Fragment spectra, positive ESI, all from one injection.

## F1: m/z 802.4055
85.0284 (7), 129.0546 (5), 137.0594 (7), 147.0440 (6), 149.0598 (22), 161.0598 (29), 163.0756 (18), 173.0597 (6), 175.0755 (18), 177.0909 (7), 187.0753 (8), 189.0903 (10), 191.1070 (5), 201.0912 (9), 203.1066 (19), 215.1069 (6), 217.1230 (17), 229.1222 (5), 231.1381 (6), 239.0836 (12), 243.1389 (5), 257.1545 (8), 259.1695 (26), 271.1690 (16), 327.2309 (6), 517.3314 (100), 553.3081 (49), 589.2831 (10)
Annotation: Unknown. It comes off at 292 s.

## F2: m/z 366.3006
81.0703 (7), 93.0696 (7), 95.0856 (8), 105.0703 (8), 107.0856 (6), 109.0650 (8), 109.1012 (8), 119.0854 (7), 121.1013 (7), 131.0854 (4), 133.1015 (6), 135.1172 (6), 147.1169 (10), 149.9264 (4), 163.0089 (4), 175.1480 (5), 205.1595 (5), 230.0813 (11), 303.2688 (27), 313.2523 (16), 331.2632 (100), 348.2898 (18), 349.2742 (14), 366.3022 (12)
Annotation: Main product ions: 331.2632 C22H35O2+, 303.2688 C21H35O+. The ion is C22H40NO3+. It comes off at 293 s.

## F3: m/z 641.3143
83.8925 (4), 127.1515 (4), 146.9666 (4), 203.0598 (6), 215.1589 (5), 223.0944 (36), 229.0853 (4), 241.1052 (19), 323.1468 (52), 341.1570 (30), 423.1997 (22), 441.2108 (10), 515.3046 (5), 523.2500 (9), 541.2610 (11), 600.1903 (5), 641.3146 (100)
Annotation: Fragment formulas: 341.1570 C15H26NaO7+, 323.1468 C15H24NaO6+, 223.0944 C10H16NaO4+. Likely formula C30H50O13 ([M+Na]+, ion C30H50NaO13+). It comes off at 293 s.

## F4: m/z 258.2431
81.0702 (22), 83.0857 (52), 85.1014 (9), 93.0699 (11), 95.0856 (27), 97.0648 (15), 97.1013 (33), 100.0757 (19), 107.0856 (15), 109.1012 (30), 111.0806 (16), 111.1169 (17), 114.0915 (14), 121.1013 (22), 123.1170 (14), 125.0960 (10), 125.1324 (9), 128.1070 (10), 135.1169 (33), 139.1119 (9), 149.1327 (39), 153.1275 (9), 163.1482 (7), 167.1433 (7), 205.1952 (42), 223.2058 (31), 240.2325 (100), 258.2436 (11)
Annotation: Main product ions: 240.2325 C15H30NO+, 205.1952 C15H25+, 83.0857 C6H11+. The ion is C15H32NO2+. It comes off at 294 s.

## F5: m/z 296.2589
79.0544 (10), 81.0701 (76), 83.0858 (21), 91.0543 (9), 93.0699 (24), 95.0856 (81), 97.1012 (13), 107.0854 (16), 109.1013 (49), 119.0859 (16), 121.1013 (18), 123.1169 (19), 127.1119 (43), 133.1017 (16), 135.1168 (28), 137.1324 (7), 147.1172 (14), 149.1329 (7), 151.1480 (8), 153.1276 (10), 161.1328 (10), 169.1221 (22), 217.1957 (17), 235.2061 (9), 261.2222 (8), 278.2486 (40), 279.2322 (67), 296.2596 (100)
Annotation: Fragment formulas: 95.0856 C7H11+, 81.0701 C6H9+. The ion is C18H34NO2+. It comes off at 296 s.

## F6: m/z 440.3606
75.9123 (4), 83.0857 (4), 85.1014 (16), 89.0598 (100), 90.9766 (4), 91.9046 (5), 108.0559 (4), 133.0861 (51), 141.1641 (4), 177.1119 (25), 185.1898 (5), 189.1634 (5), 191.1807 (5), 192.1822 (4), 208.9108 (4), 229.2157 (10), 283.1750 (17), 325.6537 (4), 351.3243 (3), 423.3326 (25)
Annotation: Fragment formulas: 177.1119 C8H17O4+, 133.0861 C6H13O3+, 89.0598 C4H9O2+. Likely formula C22H46O7 ([M+NH4]+, ion C22H50NO7+). Class: Organooxygen compounds. It comes off at 298 s.
Candidates for C22H46O7 [M+NH4]+, with the chance of each: CCCCCCCCCCOCCOCCOCCOCCOCCOCCO, p=0.45 | CC(C)CCCCCCCOCCOCCOCCOCCOCCOCCO, p=0.06 | none of these, p=0.49

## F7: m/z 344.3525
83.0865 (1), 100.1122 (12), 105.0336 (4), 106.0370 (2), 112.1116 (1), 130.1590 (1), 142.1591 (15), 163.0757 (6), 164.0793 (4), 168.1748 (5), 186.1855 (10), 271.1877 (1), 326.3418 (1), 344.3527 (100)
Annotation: Peaks explained: 142.1591 C9H20N+, 100.1122 C6H14N+. Likely formula C21H45NO2 ([M+H]+, ion C21H46NO2+). It comes off at 304 s.
Candidates for C21H45NO2 [M+H]+, with the chance of each: CCCCCCCCCCOCC(O)CN(CCCC)CCCC (in silico), p=0.11 | none of these, p=0.89

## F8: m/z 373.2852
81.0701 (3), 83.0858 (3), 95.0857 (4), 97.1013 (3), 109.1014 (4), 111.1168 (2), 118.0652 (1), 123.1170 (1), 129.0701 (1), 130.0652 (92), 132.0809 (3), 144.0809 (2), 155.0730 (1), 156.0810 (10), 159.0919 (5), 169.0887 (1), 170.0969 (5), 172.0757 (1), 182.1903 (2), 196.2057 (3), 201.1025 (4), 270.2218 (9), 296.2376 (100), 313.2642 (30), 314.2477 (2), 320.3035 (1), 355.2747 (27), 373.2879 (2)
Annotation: Fragment formulas: 355.2747 C23H35N2O+, 313.2642 C21H33N2+, 296.2376 C21H30N+, 130.0652 C9H8N+. Likely formula C23H36N2O2 ([M+H]+, ion C23H37N2O2+). Class: Indoles and derivatives. It comes off at 307 s.
Candidates for C23H36N2O2 [M+H]+, with the chance of each: CCCCCCCCCCC(O)C(Cc1c[nH]c2ccccc12)NC(C)=O (in silico), p=0.20 | none of these, p=0.80

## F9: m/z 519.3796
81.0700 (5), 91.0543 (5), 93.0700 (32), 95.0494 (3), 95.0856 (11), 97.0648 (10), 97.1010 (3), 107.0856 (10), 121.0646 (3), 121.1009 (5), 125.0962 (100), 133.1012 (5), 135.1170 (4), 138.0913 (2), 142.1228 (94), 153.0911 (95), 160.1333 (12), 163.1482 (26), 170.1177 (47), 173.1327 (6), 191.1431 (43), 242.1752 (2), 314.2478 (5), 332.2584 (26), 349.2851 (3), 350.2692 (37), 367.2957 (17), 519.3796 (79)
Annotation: Main product ions: 153.0911 C9H13O2+, 142.1228 C8H16NO+, 125.0962 C8H13O+. The ion is C30H51N2O5+. It comes off at 307 s.

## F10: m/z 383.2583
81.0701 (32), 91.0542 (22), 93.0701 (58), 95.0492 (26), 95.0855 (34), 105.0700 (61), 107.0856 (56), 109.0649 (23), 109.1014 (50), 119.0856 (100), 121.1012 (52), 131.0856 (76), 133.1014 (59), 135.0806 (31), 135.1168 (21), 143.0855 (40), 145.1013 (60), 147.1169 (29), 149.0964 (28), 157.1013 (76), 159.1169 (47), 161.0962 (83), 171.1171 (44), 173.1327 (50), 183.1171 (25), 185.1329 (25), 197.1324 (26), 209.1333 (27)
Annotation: Assigned ions: 161.0962 C11H13O+, 119.0856 C9H11+. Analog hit: dydrogesterone | CC(=O)C1CCC2C3C=CC4=CC(=O)CCC4(C)C3CCC12C | [M+H]+ | delta +70.0419 | +C4H6O. 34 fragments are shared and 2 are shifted. Formula C25H34O3, [M+H]+. The scaffold is a hypothesis. It comes off at 309 s.

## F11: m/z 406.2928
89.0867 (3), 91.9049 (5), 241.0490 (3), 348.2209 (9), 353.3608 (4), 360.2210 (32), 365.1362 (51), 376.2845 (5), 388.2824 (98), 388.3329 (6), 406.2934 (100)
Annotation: The ion is C22H41NNaO4+. Another ion of the same compound would help confirm this. It comes off at 312 s.

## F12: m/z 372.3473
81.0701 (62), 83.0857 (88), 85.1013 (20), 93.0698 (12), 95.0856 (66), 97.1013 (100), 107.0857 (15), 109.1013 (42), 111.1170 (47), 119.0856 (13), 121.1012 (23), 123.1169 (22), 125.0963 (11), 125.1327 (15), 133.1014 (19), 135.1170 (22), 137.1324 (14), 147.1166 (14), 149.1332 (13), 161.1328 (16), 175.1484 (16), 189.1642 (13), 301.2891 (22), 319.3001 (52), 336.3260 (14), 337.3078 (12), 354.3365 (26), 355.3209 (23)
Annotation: Assigned ions: 97.1013 C7H13+, 95.0856 C7H11+, 83.0857 C6H11+, 81.0701 C6H9+. The ion is C22H46NO3+. It comes off at 315 s.

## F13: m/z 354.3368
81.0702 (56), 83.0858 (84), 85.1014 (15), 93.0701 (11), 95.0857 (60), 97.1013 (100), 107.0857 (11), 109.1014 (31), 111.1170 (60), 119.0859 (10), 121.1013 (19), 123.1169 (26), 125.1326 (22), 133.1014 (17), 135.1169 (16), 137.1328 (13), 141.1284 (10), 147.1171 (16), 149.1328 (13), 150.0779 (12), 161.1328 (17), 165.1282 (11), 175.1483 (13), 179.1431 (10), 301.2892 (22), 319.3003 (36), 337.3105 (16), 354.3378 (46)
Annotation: Assigned ions: 97.1013 C7H13+, 95.0857 C7H11+, 83.0858 C6H11+. The ion is C22H44NO2+. Co-elutes with F12, which gives this ion as a fragment: possibly formed in the source. It comes off at 317 s.

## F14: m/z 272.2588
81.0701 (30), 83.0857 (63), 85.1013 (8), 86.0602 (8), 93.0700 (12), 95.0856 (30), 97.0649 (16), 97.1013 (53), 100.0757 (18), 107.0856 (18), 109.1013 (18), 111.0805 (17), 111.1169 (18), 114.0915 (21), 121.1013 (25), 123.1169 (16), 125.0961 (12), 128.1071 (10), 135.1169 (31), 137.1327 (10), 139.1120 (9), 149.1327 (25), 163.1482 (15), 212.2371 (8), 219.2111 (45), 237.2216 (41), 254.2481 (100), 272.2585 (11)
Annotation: Assigned ions: 254.2481 C16H32NO+, 83.0857 C6H11+. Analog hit: 16-hydroxypalmitic acid | O=C(O)CCCCCCCCCCCCCCCO | [M+H]+ | delta -0.9840 | +HN -O. (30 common, 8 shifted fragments) Formula C16H33NO2, [M+H]+. Most simply O replaced by NH (such as acid to amide), position undetermined. The scaffold is a hypothesis. It comes off at 319 s.

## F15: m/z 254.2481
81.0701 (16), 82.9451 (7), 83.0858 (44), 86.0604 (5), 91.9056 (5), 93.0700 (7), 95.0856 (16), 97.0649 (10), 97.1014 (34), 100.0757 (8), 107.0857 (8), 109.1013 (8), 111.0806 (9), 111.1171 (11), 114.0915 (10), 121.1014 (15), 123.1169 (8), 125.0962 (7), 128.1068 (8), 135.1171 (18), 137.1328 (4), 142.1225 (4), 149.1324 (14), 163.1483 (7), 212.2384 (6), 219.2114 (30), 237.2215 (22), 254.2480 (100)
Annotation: The ion is C16H32NO+. Class: Fatty Acyls. It comes off at 320 s.

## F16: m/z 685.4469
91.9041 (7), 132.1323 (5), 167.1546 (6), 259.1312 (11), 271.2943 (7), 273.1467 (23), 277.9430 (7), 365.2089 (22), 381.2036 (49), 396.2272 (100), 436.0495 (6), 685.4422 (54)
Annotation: No annotation. It comes off at 322 s.

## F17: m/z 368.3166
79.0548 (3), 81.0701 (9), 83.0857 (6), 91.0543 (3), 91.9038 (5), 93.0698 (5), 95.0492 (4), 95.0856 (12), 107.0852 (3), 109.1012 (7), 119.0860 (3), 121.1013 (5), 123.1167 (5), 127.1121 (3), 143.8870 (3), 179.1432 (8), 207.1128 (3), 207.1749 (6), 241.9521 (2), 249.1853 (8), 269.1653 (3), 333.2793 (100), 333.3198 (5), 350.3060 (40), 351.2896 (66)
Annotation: The ion is C22H42NO3+. It comes off at 323 s.

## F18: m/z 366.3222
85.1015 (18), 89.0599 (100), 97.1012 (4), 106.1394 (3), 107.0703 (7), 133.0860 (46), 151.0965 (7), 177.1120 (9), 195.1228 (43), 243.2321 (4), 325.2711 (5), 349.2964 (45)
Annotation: Fragment formulas: 349.2964 C19H41O5+, 195.1228 C8H19O5+. Likely formula C19H40O5 ([M+NH4]+, ion C19H44NO5+). Class: Organooxygen compounds. It comes off at 325 s.
Candidates for C19H40O5 [M+NH4]+, with the chance of each: 2-[2-[2-(2-undecoxyethoxy)ethoxy]ethoxy]ethanol, CCCCCCCCCCCOCCOCCOCCOCCO, p=0.49 | none of these, p=0.51

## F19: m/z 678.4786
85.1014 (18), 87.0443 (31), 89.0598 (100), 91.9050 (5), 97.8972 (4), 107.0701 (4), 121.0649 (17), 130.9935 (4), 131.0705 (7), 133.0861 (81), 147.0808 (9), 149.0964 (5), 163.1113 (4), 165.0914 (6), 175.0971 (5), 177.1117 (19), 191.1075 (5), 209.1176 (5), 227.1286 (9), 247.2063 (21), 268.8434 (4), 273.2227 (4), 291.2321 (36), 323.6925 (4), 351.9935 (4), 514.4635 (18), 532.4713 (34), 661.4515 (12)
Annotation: Peaks explained: 133.0861 C6H13O3+, 89.0598 C4H9O2+. The ion is C35H68NO11+. It comes off at 328 s.

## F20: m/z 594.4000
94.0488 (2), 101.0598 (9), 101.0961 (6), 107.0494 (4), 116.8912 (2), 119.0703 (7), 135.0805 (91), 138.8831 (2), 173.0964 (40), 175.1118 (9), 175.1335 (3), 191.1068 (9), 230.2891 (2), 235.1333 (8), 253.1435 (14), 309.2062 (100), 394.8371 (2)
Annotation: Peaks explained: 309.2062 C18H29O4+, 253.1435 C14H21O4+, 175.1118 C12H15O+, 173.0964 C12H13O+, 135.0805 C9H11O+, 101.0598 C5H9O2+. Likely formula C33H52O8 ([M+NH4]+, ion C33H56NO8+). It comes off at 335 s.
Candidates for C33H52O8 [M+NH4]+, with the chance of each: CCCCOCCOCC(O)COc1ccc(C(C)(C)c2ccc(OCC(O)COCCOCCCC)cc2)cc1 (in silico), p=0.21 | none of these, p=0.79

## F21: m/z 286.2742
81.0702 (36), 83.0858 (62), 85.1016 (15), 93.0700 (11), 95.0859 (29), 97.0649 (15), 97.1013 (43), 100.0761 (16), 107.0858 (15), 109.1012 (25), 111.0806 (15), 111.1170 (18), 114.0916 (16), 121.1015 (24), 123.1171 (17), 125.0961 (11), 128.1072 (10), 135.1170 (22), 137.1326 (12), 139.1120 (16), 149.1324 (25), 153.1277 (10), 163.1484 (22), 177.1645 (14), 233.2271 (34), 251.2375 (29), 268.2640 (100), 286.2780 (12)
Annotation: Peaks explained: 268.2640 C17H34NO+, 83.0858 C6H11+. The ion is C17H36NO2+. It comes off at 338 s.

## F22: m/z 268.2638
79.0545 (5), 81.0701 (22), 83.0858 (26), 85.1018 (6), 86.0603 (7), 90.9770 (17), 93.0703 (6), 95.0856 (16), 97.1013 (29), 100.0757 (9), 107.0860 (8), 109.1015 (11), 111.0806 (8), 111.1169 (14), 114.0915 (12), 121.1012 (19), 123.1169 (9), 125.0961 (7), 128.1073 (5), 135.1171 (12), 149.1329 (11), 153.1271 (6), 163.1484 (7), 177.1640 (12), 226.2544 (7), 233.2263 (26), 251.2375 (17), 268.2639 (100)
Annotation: Main product ions: 97.1013 C7H13+, 83.0858 C6H11+. The ion is C17H34NO+. Co-elutes with F21, which gives this ion as a fragment: possibly formed in the source. It comes off at 340 s.

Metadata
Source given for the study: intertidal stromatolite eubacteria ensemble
Instrument: Q Exactive
Preparation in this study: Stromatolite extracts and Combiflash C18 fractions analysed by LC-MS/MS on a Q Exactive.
Setting: intertidal pool
Title: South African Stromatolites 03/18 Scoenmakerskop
